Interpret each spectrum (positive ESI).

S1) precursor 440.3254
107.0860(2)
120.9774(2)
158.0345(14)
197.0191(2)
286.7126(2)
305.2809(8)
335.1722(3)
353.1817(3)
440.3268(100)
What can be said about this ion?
No annotation. It comes off at 6.8 min.

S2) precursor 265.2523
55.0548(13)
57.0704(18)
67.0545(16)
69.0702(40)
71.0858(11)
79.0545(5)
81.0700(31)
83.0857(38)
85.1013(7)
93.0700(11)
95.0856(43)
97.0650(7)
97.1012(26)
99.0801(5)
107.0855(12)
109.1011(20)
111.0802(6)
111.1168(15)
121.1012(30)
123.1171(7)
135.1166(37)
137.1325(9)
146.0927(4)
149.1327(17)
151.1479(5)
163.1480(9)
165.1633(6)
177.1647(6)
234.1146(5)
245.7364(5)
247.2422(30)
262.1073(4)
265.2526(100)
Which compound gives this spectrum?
[M+H-H2O]+ of FA 18:1, C18H34O2; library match, given at the level the spectrum supports. Double-bond position and branching are not determined. (fatty acid). It comes off at 6.5 min.
Assigned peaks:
55.0548: C4H7+
57.0704: C4H9+
67.0545: C5H7+
69.0702: C5H9+
71.0858: C5H11+
79.0545: C6H7+
81.0700: C6H9+
83.0857: C6H11+
85.1013: C6H13+
93.0700: C7H9+
95.0856: C7H11+
97.0650: C6H9O+
97.1012: C7H13+
99.0801: C6H11O+
107.0855: C8H11+
109.1011: C8H13+
111.0802: C7H11O+
111.1168: C8H15+
121.1012: C9H13+
123.1171: C9H15+
135.1166: C10H15+
137.1325: C10H17+
149.1327: C11H17+
151.1479: C11H19+
163.1480: C12H19+
165.1633: C12H21+
177.1647: C13H21+ (loss of C5H12O)
247.2422: C18H31+ (loss of H2O)
265.2526: C18H33O+ (precursor)

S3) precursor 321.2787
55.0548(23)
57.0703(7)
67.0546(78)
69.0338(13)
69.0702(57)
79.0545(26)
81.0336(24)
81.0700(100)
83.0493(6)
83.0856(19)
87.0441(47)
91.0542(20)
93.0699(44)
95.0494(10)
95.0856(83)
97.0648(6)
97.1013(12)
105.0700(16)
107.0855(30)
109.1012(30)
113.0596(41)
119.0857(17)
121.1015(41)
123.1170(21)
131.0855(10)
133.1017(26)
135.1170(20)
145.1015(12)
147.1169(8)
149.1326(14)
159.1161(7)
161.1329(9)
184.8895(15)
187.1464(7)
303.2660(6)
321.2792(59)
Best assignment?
The ion is C21H37O2+. It comes off at 6.1 min.
Assigned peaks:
55.0548: C4H7+
57.0703: C4H9+
67.0546: C5H7+
69.0338: C4H5O+
69.0702: C5H9+
79.0545: C6H7+
81.0336: C5H5O+
81.0700: C6H9+
83.0493: C5H7O+
83.0856: C6H11+
87.0441: C4H7O2+
91.0542: C7H7+
93.0699: C7H9+
95.0494: C6H7O+
95.0856: C7H11+
97.0648: C6H9O+
97.1013: C7H13+
105.0700: C8H9+
107.0855: C8H11+
109.1012: C8H13+
113.0596: C6H9O2+
119.0857: C9H11+
121.1015: C9H13+
123.1170: C9H15+
131.0855: C10H11+
133.1017: C10H13+
135.1170: C10H15+
145.1015: C11H13+
147.1169: C11H15+
149.1326: C11H17+
159.1161: C12H15+
161.1329: C12H17+
321.2792: C21H37O2+ (precursor)

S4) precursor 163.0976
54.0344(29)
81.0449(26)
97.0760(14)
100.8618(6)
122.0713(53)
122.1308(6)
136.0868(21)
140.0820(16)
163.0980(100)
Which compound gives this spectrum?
The ion is C8H11N4+. It comes off at 8.6 min.
Assigned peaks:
54.0344: C3H4N+
81.0449: C4H5N2+ (loss of C4H6N2)
97.0760: C5H9N2+ (loss of C3H2N2)
122.0713: C6H8N3+ (loss of C2H3N)
136.0868: C7H10N3+ (loss of HCN)
163.0980: C8H11N4+ (precursor)

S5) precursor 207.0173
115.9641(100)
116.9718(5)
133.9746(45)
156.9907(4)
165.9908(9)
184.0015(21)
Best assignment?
Unassigned. It comes off at 6.8 min.

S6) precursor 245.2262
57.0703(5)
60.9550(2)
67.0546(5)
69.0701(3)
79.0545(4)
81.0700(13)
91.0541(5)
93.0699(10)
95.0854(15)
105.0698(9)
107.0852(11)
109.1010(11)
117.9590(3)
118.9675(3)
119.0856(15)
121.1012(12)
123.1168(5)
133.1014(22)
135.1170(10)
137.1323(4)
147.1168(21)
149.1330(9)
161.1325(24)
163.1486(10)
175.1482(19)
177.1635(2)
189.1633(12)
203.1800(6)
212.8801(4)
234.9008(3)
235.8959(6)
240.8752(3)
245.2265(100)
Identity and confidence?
The ion is C18H29+. May be an in-source fragment. It comes off at 6.5 min.
Assigned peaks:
57.0703: C4H9+
67.0546: C5H7+
69.0701: C5H9+
79.0545: C6H7+
81.0700: C6H9+
91.0541: C7H7+
93.0699: C7H9+
95.0854: C7H11+
105.0698: C8H9+
107.0852: C8H11+
109.1010: C8H13+
119.0856: C9H11+
121.1012: C9H13+
123.1168: C9H15+
133.1014: C10H13+
135.1170: C10H15+
137.1323: C10H17+
147.1168: C11H15+ (loss of C7H14)
149.1330: C11H17+ (loss of C7H12)
161.1325: C12H17+ (loss of C6H12)
163.1486: C12H19+ (loss of C6H10)
175.1482: C13H19+ (loss of C5H10)
177.1635: C13H21+ (loss of C5H8)
189.1633: C14H21+ (loss of C4H8)
203.1800: C15H23+ (loss of C3H6)
245.2265: C18H29+ (precursor)

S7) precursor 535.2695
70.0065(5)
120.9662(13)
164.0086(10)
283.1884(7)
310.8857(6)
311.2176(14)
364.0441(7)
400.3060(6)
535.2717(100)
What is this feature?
Unassigned. It comes off at 6.7 min.

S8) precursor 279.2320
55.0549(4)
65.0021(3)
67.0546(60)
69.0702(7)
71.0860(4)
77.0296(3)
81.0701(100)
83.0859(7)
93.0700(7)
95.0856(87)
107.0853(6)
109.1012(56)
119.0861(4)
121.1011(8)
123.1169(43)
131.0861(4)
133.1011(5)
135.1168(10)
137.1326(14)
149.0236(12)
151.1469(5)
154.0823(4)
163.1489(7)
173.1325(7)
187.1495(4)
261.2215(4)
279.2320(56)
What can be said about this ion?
The ion is C18H31O2+. It comes off at 6.2 min.
Assigned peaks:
55.0549: C4H7+
67.0546: C5H7+
69.0702: C5H9+
81.0701: C6H9+
83.0859: C6H11+
93.0700: C7H9+
95.0856: C7H11+
107.0853: C8H11+
109.1012: C8H13+
119.0861: C9H11+
121.1011: C9H13+
123.1169: C9H15+
131.0861: C10H11+
133.1011: C10H13+
135.1168: C10H15+
137.1326: C10H17+
163.1489: C12H19+
261.2215: C18H29O+ (loss of H2O)
279.2320: C18H31O2+ (precursor)

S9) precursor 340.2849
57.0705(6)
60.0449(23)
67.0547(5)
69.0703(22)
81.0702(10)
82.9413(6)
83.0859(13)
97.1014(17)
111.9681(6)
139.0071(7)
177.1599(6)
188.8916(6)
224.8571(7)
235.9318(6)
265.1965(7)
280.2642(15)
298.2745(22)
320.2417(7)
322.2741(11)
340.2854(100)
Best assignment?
The ion is C20H38NO3+. It comes off at 6.0 min.
Assigned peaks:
57.0705: C4H9+
60.0449: C2H6NO+
67.0547: C5H7+
69.0703: C5H9+
81.0702: C6H9+
83.0859: C6H11+
97.1014: C7H13+
280.2642: C18H34NO+ (loss of C2H4O2)
298.2745: C18H36NO2+ (loss of C2H2O)
322.2741: C20H36NO2+ (loss of H2O)
340.2854: C20H38NO3+ (precursor)

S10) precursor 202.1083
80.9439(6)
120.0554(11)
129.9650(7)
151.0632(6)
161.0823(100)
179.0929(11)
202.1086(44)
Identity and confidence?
The ion is C10H12N5+. It comes off at 7.9 min.
Assigned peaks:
120.0554: C6H6N3+ (loss of C4H6N2)
161.0823: C8H9N4+ (loss of C2H3N)
202.1086: C10H12N5+ (precursor)

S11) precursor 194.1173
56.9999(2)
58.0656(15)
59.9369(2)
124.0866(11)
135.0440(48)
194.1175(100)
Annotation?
Ion C11H16NO2+, likely [M+H]+ of C11H15NO2; structure open. It comes off at 7.0 min.
Ranked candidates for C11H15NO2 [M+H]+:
1,3-Benzodioxolylbutanamine, CCC(N)Cc1ccc2c(c1)OCO2 0.22
3-[[ethyl(methyl)amino]methyl]benzoic acid, CCN(C)Cc1cccc(C(=O)O)c1 0.04
CNC(C)Cc1cccc(C(=O)O)c1 (in silico) 0.03
something else 0.71
Assigned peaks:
58.0656: C3H8N+
135.0440: C8H7O2+ (loss of C3H9N)
194.1175: C11H16NO2+ (precursor)

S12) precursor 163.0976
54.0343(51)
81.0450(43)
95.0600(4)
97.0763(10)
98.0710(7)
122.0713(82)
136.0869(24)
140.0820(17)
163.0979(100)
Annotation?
The ion is C8H11N4+. It comes off at 7.7 min.
Assigned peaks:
54.0343: C3H4N+
81.0450: C4H5N2+ (loss of C4H6N2)
95.0600: C5H7N2+ (loss of C3H4N2)
97.0763: C5H9N2+ (loss of C3H2N2)
98.0710: C4H8N3+ (loss of C4H3N)
122.0713: C6H8N3+ (loss of C2H3N)
136.0869: C7H10N3+ (loss of HCN)
163.0979: C8H11N4+ (precursor)

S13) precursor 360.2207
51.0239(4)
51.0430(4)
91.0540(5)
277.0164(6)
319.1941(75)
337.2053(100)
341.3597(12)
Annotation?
No annotation. It comes off at 6.5 min.

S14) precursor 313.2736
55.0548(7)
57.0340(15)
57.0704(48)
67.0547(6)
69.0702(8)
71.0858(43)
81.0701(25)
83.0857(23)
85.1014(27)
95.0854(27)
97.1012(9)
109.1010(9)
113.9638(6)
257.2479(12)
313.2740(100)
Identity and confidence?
The ion is C19H37O3+. Likely class: Glycerolipids. It comes off at 6.3 min.
Assigned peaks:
55.0548: C4H7+
57.0340: C3H5O+
57.0704: C4H9+
67.0547: C5H7+
69.0702: C5H9+
71.0858: C5H11+
81.0701: C6H9+
83.0857: C6H11+
85.1014: C6H13+
95.0854: C7H11+
97.1012: C7H13+
109.1010: C8H13+
257.2479: C16H33O2+ (loss of C3H4O)
313.2740: C19H37O3+ (precursor)

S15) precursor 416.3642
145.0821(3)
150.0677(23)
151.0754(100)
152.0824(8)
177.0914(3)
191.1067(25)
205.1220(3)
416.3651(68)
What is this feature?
Unassigned. It comes off at 8.0 min.

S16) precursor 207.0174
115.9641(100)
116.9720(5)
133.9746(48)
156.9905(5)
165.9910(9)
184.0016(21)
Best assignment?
Unassigned. It comes off at 7.3 min.

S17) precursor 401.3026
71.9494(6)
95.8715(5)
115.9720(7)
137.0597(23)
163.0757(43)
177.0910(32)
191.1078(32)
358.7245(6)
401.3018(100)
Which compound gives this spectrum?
Not annotated. It comes off at 6.8 min.

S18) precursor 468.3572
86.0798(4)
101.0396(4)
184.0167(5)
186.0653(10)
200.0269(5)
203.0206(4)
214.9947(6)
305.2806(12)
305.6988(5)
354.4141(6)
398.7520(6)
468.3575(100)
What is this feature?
Not annotated. It comes off at 7.1 min.

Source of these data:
Organism: Homo sapiens
Acquired on: Q Exactive
Time: day 0 of diet
Material: feces
Clinical group: rheumatoid arthritis
Treatment: Rox diet
Data set: Pilot Data - Human Rheumatoid arthritis
Repository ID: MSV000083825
